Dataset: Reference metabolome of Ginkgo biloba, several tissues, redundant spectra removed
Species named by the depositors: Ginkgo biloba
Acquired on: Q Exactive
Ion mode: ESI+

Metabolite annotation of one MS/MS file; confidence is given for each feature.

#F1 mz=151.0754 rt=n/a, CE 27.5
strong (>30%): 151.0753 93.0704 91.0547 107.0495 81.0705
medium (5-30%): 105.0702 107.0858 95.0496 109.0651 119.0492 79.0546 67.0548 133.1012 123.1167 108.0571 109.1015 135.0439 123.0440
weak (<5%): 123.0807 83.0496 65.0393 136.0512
Composition C9H11O2+; not identified further.
Fragment ions: 151.0753 C9H11O2+ (precursor); 135.0439 C8H7O2+ loss of CH4; 123.0807 C8H11O+ loss of CO; 123.0440 C7H7O2+ loss of C2H4; 119.0492 C8H7O+ loss of CH4O; 109.0651 C7H9O+ loss of C2H2O; 108.0571 C7H8O+•; 107.0858 C8H11+ loss of CO2; 107.0495 C7H7O+ loss of C2H4O; 105.0702 C8H9+ loss of CH2O2; 95.0496 C6H7O+ loss of C3H4O; 93.0704 C7H9+ loss of C2H2O2; 91.0547 C7H7+ loss of C2H4O2; 83.0496 C5H7O+ loss of C4H4O; 81.0705 C6H9+ loss of C3H2O2; 79.0546 C6H7+ loss of C3H4O2; 67.0548 C5H7+ loss of C4H4O2; 65.0393 C5H5+ loss of C4H6O2

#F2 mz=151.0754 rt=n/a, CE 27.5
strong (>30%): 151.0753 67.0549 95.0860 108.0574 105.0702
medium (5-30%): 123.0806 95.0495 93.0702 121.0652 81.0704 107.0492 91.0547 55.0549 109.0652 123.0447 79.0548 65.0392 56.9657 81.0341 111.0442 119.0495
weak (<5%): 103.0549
Composition C9H11O2+; not identified further.
Fragment ions: 151.0753 C9H11O2+ (precursor); 123.0806 C8H11O+ loss of CO; 123.0447 C7H7O2+ loss of C2H4; 121.0652 C8H9O+ loss of CH2O; 119.0495 C8H7O+ loss of CH4O; 111.0442 C6H7O2+ loss of C3H4; 109.0652 C7H9O+ loss of C2H2O; 108.0574 C7H8O+•; 107.0492 C7H7O+ loss of C2H4O; 105.0702 C8H9+ loss of CH2O2; 103.0549 C8H7+ loss of CH4O2; 95.0860 C7H11+ loss of C2O2; 95.0495 C6H7O+ loss of C3H4O; 93.0702 C7H9+ loss of C2H2O2; 91.0547 C7H7+ loss of C2H4O2; 81.0704 C6H9+ loss of C3H2O2; 81.0341 C5H5O+ loss of C4H6O; 79.0548 C6H7+ loss of C3H4O2; 67.0549 C5H7+ loss of C4H4O2; 65.0392 C5H5+ loss of C4H6O2; 55.0549 C4H7+ loss of C5H4O2
Structure candidates for C9H10O2 [M+H]+, most likely first: 9% CC1=CC(=O)C(C)=C(C)C1=O; 3% CC=Cc1ccc(C)c(=O)o1 (in silico); 88% something else

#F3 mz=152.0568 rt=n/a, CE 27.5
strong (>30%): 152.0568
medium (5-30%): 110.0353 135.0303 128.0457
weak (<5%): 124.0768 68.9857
Composition C5H6N5O+; not identified further.
Fragment ions: 152.0568 C5H6N5O+ (precursor); 135.0303 C5H3N4O+ loss of NH3; 110.0353 C4H4N3O+ loss of CH2N2

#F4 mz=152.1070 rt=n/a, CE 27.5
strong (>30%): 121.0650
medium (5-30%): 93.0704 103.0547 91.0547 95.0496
Level 2: N-Methyltyramine | C9H13NO | [M+H]+ | CNCCc1ccc(O)cc1. (Benzene and substituted derivatives).
Fragment ions: 121.0650 C8H9O+ loss of CH5N; 103.0547 C8H7+ loss of CH7NO; 95.0496 C6H7O+ from *c1ccc(O)cc1; 93.0704 C7H9+ loss of C2H5NO; 91.0547 C7H7+ benzyl/tropylium

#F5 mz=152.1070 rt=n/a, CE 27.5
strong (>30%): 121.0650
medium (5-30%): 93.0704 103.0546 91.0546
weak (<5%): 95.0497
Composition C9H14NO+; not identified further.
Fragment ions: 121.0650 C8H9O+ loss of CH5N; 103.0546 C8H7+ loss of CH7NO; 93.0704 C7H9+ loss of C2H5NO; 91.0546 C7H7+ loss of C2H7NO
